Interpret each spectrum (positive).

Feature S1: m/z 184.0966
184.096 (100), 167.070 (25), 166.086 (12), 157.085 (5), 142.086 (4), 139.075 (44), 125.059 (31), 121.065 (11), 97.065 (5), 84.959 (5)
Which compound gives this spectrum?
C9H14NO3+; most likely C9H13NO3 as [M+H]+. No structure assigned. Confidence 0.91. Retention 2.4 min.
Possible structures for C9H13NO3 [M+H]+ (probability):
  3-Aipta, CC(=O)C1=C(O)C(C(C)C)NC1=O (15%)
  not listed (85%)
Peaks:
  184.096 C9H14NO3+ (precursor)
  167.070 C9H11O3+ loss of NH3
  166.086 C9H12NO2+ loss of H2O
  157.085 C8H13O3+ loss of HCN
  142.086 C7H12NO2+ loss of C2H2O
  139.075 C8H11O2+ loss of CH3NO
  125.059 C7H9O2+ loss of C2H5NO
  121.065 C8H9O+ loss of CH5NO2
  97.065 C6H9O+ loss of C3H5NO2

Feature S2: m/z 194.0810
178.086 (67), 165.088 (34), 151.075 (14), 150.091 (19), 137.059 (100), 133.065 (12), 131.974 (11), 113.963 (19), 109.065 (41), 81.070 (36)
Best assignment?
Composition C10H12NO3+; not identified further. Confidence 0.96. Retention 2.4 min.
Peaks:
  151.075 C9H11O2+ loss of HNCO
  150.091 C9H12NO+ loss of CO2
  137.059 C8H9O2+ loss of C2H3NO
  133.065 C9H9O+ loss of CH3NO2
  109.065 C7H9O+ loss of C3H3NO2
  81.070 C6H9+

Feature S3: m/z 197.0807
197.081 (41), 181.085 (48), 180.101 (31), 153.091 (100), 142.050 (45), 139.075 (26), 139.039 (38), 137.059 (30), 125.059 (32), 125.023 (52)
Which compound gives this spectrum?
Composition C10H13O4+; not identified further. Confidence 0.99. Retention 2.4 min.
Peaks:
  197.081 C10H13O4+ (precursor)
  153.091 C9H13O2+ loss of CO2
  139.075 C8H11O2+ loss of C2H2O2
  139.039 C7H7O3+ loss of C3H6O
  137.059 C8H9O2+ loss of C2H4O2
  125.059 C7H9O2+ loss of C3H4O2
  125.023 C6H5O3+ loss of C4H8O

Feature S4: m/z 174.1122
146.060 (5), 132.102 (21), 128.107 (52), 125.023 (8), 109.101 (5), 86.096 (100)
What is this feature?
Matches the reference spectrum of N-acetyl-l-leucine. Formula C8H15NO3, ion [M+H]+, structure CC(=O)NC(CC(C)C)C(=O)O. Alternative with the same formula: N-Acetyl-D-allo-isoleucine (CCC(C)C(N=C(C)O)C(=O)O). Retention 2.4 min.
Peaks:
  132.102 C6H14NO2+ loss of C2H2O
  128.107 C7H14NO+ loss of CH2O2
  86.096 C5H12N+ loss of C3H4O3

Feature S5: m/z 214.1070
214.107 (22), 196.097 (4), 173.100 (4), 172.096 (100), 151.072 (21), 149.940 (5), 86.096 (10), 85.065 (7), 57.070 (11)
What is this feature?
Composition C10H16NO4+; not identified further. Confidence 1.00. Retention 2.4 min.
Peaks:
  214.107 C10H16NO4+ (precursor)
  196.097 C10H14NO3+ loss of H2O
  172.096 C8H14NO3+ loss of C2H2O
  86.096 C5H12N+
  85.065 C5H9O+
  57.070 C4H9+

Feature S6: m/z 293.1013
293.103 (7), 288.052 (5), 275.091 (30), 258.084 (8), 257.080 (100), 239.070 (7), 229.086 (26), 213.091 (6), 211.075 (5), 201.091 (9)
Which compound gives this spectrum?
Formula C15H16O6, ion [M+H]+. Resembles Altenuene (COc1cc(O)c2c(c1)C1=CC(O)C(O)CC1(C)OC2=O) but not peak for peak; possibly an isomer. Retention 2.4 min.
Peaks:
  293.103 C15H17O6+ (precursor)
  275.091 C15H15O5+ loss of H2O
  257.080 C15H13O4+ loss of 2 H2O
  239.070 C15H11O3+ loss of 3 H2O
  229.086 C14H13O3+ loss of CH2O2 + H2O
  213.091 C14H13O2+ loss of CH4O4
  211.075 C14H11O2+ loss of CH6O4
  201.091 C13H13O2+ loss of C2H4O4

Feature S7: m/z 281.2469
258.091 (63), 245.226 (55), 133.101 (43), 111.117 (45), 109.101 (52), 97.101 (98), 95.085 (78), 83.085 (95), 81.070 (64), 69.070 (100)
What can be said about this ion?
Composition C18H33O2+; not identified further. Class: Fatty Acyls. Confidence 1.00. Retention 2.5 min.
Peaks:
  245.226 C18H29+ loss of 2 H2O
  133.101 C10H13+
  111.117 C8H15+
  109.101 C8H13+
  97.101 C7H13+
  95.085 C7H11+
  83.085 C6H11+
  81.070 C6H9+
  69.070 C5H9+

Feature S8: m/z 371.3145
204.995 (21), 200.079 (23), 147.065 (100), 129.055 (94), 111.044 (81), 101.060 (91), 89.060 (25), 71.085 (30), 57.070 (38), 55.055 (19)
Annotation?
Level 3: C22H42O4 | [M+H]+ | Di(2-ethylhexyl) adipate or isomer | CCCCC(CC)COC(=O)CCCCC(=O)OCC(CC)CCCC. Retention 2.5 min.
Peaks:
  147.065 C6H11O4+
  129.055 C6H9O3+
  111.044 C6H7O2+
  101.060 C5H9O2+
  71.085 C5H11+
  57.070 C4H9+
  55.055 C4H7+

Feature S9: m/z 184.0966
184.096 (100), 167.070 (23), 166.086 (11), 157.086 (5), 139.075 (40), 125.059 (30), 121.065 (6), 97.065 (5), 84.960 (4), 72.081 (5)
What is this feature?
C9H14NO3+; most likely C9H13NO3 as [M+H]+. No structure assigned. Confidence 0.91. Retention 2.5 min.
Possible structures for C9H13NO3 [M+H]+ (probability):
  3-Aipta, CC(=O)C1=C(O)C(C(C)C)NC1=O (15%)
  not listed (85%)
Peaks:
  184.096 C9H14NO3+ (precursor)
  167.070 C9H11O3+ loss of NH3
  166.086 C9H12NO2+ loss of H2O
  157.086 C8H13O3+ loss of HCN
  139.075 C8H11O2+ loss of CH3NO
  125.059 C7H9O2+ loss of C2H5NO
  121.065 C8H9O+ loss of CH5NO2
  97.065 C6H9O+ loss of C3H5NO2
  72.081 C4H10N+

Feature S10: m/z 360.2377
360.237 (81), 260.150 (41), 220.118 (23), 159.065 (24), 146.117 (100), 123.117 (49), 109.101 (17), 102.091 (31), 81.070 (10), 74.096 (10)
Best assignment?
C18H34NO6+; most likely C18H33NO6 as [M+H]+. No structure assigned. Confidence 0.95. Retention 2.5 min.
Possible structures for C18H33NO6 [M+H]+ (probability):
  COC(=O)CCC(=O)OCCOCCN1C(C)(C)CC(O)CC1(C)C (in silico) (13%)
  COC(=O)CCC(=O)OC1CC(C)(C)N(OCC(C)(C)O)C(C)(C)C1 (7%)
  not listed (80%)
Peaks:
  360.237 C18H34NO6+ (precursor)
  220.118 C9H18NO5+
  159.065 C7H11O4+
  146.117 C7H16NO2+
  123.117 C9H15+
  109.101 C8H13+
  102.091 C5H12NO+
  81.070 C6H9+
  74.096 C4H12N+

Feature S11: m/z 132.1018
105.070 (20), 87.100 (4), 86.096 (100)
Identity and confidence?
C6H14NO2+; most likely C6H13NO2 as [M+H]+. No structure assigned. Confidence 1.00. Retention 2.5 min.
Possible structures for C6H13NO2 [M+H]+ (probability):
  Leucine, CC(C)CC(N)C(=O)O (15%)
  Isoleucine, CCC(C)C(N)C(=O)O (4%)
  Norleucine, CCCCC(N)C(=O)O (4%)
  not listed (77%)
Peaks:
  86.096 C5H12N+ loss of CH2O2

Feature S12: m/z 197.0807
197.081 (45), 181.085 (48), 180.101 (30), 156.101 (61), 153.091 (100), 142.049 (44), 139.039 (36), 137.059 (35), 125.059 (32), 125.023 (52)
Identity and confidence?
Composition C10H13O4+; not identified further. Confidence 0.99. Retention 2.6 min.
Peaks:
  197.081 C10H13O4+ (precursor)
  153.091 C9H13O2+ loss of CO2
  139.039 C7H7O3+ loss of C3H6O
  137.059 C8H9O2+ loss of C2H4O2
  125.059 C7H9O2+ loss of C3H4O2
  125.023 C6H5O3+ loss of C4H8O

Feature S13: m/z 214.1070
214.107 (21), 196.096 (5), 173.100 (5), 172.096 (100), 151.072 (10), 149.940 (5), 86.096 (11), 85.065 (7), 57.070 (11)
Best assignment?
C10H16NO4+; most likely C10H15NO4 as [M+H]+. No structure assigned. Confidence 0.78. Retention 2.6 min.
Peaks:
  214.107 C10H16NO4+ (precursor)
  196.096 C10H14NO3+ loss of H2O
  172.096 C8H14NO3+ loss of C2H2O
  86.096 C5H12N+
  85.065 C5H9O+
  57.070 C4H9+

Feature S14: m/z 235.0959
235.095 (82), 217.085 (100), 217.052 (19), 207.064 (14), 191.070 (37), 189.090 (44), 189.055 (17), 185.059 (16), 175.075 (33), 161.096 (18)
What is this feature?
Composition C13H15O4+; not identified further. Confidence 1.00. Retention 2.6 min.
Peaks:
  235.095 C13H15O4+ (precursor)
  217.085 C13H13O3+ loss of H2O
  207.064 C11H11O4+ loss of C2H4
  191.070 C11H11O3+ loss of C2H4O
  189.090 C12H13O2+ loss of CH2O2
  189.055 C11H9O3+ loss of C2H6O
  185.059 C12H9O2+ loss of CH6O2
  175.075 C11H11O2+ loss of C2H4O2
  161.096 C11H13O+ loss of C2H2O3

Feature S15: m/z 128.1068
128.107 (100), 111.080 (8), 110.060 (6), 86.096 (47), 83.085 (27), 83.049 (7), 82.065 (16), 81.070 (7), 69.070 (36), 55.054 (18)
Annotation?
Composition C7H14NO+; not identified further. Confidence 1.00. Retention 2.6 min.
Peaks:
  128.107 C7H14NO+ (precursor)
  111.080 C7H11O+ loss of NH3
  86.096 C5H12N+ loss of C2H2O
  83.085 C6H11+ loss of CH3NO
  83.049 C5H7O+ loss of C2H7N
  82.065 C5H8N+ loss of C2H6O
  81.070 C6H9+ loss of CH5NO
  69.070 C5H9+ loss of C2H5NO
  55.054 C4H7+ loss of C3H7NO

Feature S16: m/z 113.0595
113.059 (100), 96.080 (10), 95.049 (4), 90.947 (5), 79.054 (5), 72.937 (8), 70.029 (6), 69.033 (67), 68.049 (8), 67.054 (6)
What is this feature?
Composition C6H9O2+; not identified further. Confidence 1.00. Retention 2.6 min.
Possible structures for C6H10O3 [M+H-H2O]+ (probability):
  (Hydroxyethyl)methacrylate, C=C(C)C(=O)OCCO (38%)
  not listed (62%)
Peaks:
  113.059 C6H9O2+ (precursor)
  95.049 C6H7O+ loss of H2O
  69.033 C4H5O+ loss of C2H4O
  67.054 C5H7+ loss of CH2O2

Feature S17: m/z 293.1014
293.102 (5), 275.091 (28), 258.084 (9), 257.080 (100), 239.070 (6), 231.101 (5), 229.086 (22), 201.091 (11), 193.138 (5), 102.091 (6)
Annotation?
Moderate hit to Altenuene, COc1cc(O)c2c(c1)C1=CC(O)C(O)CC1(C)OC2=O; C15H16O6 as [M+H]+. The formula is firmer than the structure. Retention 2.6 min.
Peaks:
  293.102 C15H17O6+ (precursor)
  275.091 C15H15O5+ loss of H2O
  257.080 C15H13O4+ loss of 2 H2O
  239.070 C15H11O3+ loss of 3 H2O
  231.101 C14H15O3+ loss of CH2O3
  229.086 C14H13O3+ loss of CH2O2 + H2O
  201.091 C13H13O2+ loss of C2H4O4

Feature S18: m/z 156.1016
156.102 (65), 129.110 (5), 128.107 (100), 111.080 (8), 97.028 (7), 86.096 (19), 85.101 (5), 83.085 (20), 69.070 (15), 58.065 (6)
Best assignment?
C8H14NO2+; most likely C8H13NO2 as [M+H]+. No structure assigned. Confidence 0.96. Retention 2.6 min.
Possible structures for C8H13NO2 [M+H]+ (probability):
  Bemegride, CCC1(C)CC(=O)NC(=O)C1 (9%)
  3-hydroxy-2-(2-methylpropyl)-1,2-dihydropyrrol-5-one, CC(C)CC1NC(=O)C=C1O (9%)
  3-butan-2-ylpyrrolidine-2,5-dione, CCC(C)C1CC(=O)NC1=O (9%)
  not listed (73%)
Peaks:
  156.102 C8H14NO2+ (precursor)
  128.107 C7H14NO+ loss of CO
  111.080 C7H11O+ loss of CH3NO
  97.028 C5H5O2+ loss of C3H9N
  86.096 C5H12N+ loss of C3H2O2
  85.101 C6H13+ loss of C2HNO2
  83.085 C6H11+ loss of C2H3NO2
  69.070 C5H9+ loss of C3H5NO2
  58.065 C3H8N+ loss of C5H6O2

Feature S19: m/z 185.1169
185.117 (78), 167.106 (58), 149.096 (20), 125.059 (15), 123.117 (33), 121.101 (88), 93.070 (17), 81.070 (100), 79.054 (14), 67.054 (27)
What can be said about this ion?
Composition C10H17O3+; not identified further. Confidence 1.00. Retention 2.7 min.
Peaks:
  185.117 C10H17O3+ (precursor)
  167.106 C10H15O2+ loss of H2O
  149.096 C10H13O+ loss of 2 H2O
  125.059 C7H9O2+ loss of C3H8O
  123.117 C9H15+ loss of CH2O3
  121.101 C9H13+ loss of CH2O2 + H2O
  93.070 C7H9+ loss of C3H8O3
  81.070 C6H9+
  79.054 C6H7+
  67.054 C5H7+

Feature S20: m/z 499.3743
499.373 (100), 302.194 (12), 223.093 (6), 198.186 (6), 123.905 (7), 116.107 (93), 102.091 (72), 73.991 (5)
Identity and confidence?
C27H51N2O6+; most likely C27H50N2O6 as [M+H]+. No structure assigned. Confidence 0.93. Retention 2.7 min.
Peaks:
  499.373 C27H51N2O6+ (precursor)
  223.093 C7H15N2O6+
  116.107 C6H14NO+
  102.091 C5H12NO+

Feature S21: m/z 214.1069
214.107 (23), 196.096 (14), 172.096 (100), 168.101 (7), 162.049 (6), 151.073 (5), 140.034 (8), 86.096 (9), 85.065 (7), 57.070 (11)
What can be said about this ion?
C10H16NO4+; most likely C10H15NO4 as [M+H]+. No structure assigned. Confidence 0.77. Retention 2.8 min.
Peaks:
  214.107 C10H16NO4+ (precursor)
  196.096 C10H14NO3+ loss of H2O
  172.096 C8H14NO3+ loss of C2H2O
  168.101 C9H14NO2+ loss of CH2O2
  140.034 C6H6NO3+ loss of C4H10O
  86.096 C5H12N+
  85.065 C5H9O+
  57.070 C4H9+

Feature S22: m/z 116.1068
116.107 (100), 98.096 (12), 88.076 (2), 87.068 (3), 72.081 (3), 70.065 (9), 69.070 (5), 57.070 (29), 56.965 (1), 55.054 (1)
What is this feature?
Composition C6H14NO+; not identified further. Confidence 1.00. Retention 2.8 min.
Peaks:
  116.107 C6H14NO+ (precursor)
  98.096 C6H12N+ loss of H2O
  88.076 C4H10NO+ loss of C2H4
  72.081 C4H10N+ loss of C2H4O
  70.065 C4H8N+ loss of C2H6O
  69.070 C5H9+ loss of CH5NO
  57.070 C4H9+ loss of C2H5NO
  55.054 C4H7+ loss of C2H7NO

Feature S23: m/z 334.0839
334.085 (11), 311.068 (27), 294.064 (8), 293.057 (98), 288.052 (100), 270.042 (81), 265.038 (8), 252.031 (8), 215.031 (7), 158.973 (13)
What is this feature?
Unassigned. Retention 2.8 min.

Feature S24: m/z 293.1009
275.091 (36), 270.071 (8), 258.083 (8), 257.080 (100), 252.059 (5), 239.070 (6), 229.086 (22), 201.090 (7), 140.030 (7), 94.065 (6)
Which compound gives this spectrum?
Formula C15H16O6, ion [M+H]+. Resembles Altenuene (c1(OC)cc(O)c2c(c1)C1=CC(O)C(O)CC1(C)OC2=O) but not peak for peak; possibly an isomer. Retention 2.9 min.
Peaks:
  275.091 C15H15O5+ loss of H2O
  257.080 C15H13O4+ loss of 2 H2O
  239.070 C15H11O3+ loss of 3 H2O
  229.086 C14H13O3+ loss of CH2O2 + H2O

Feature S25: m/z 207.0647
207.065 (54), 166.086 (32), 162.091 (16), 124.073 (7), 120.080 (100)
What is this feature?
Unknown. Retention 2.9 min.

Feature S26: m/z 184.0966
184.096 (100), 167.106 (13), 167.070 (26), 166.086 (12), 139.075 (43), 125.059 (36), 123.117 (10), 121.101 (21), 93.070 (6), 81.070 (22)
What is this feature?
Composition C9H14NO3+; not identified further. Confidence 1.00. Retention 2.9 min.
Peaks:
  184.096 C9H14NO3+ (precursor)
  167.070 C9H11O3+ loss of NH3
  166.086 C9H12NO2+ loss of H2O
  139.075 C8H11O2+ loss of CH3NO
  125.059 C7H9O2+ loss of C2H5NO
  93.070 C7H9+ loss of C2H5NO3
  81.070 C6H9+

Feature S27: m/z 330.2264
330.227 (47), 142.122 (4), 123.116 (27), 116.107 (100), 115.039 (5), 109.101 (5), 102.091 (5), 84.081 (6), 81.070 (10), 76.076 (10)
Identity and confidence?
C17H32NO5+; most likely C17H31NO5 as [M+H]+. No structure assigned. Confidence 0.95. Retention 2.9 min.
Possible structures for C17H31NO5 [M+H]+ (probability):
  COCCN1C(C)(C)CC(OC(=O)CCCC(=O)O)CC1(C)C (in silico) (9%)
  COCCN1C(C)(C)CC(OC(=O)CCC(=O)OC)CC1(C)C (in silico) (6%)
  not listed (85%)
Peaks:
  330.227 C17H32NO5+ (precursor)
  142.122 C8H16NO+
  123.116 C9H15+
  116.107 C6H14NO+
  115.039 C5H7O3+
  109.101 C8H13+
  102.091 C5H12NO+
  84.081 C5H10N+
  81.070 C6H9+
  76.076 C3H10NO+

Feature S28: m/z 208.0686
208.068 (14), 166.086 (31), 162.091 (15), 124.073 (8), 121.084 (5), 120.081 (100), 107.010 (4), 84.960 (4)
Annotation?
Unknown. Retention 2.9 min.

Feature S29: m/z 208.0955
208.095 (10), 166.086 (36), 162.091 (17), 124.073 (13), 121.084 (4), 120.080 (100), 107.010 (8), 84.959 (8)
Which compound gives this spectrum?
[M+H]+, C11H13NO3, C(=O)(O)C(Cc1ccccc1)NC(C)=O, N-acetylphenylalanine [level 2]. Retention 2.9 min.
Peaks:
  208.095 C11H14NO3+ (precursor)
  166.086 C9H12NO2+ loss of C2H2O
  162.091 C10H12NO+ loss of CH2O2
  120.080 C8H10N+ phenylalanine immonium

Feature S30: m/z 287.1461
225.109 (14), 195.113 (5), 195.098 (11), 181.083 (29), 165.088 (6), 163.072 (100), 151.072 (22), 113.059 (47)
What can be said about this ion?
No annotation. Retention 2.9 min.

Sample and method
Organism: Alternaria
Instrument: Q Exactive
Study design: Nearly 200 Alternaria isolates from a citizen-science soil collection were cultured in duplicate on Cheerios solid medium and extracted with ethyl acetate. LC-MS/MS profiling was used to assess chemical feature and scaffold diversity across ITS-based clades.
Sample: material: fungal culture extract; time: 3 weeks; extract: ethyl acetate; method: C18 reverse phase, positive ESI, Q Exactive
Project: Chemical and Genetic Fungal Diversity
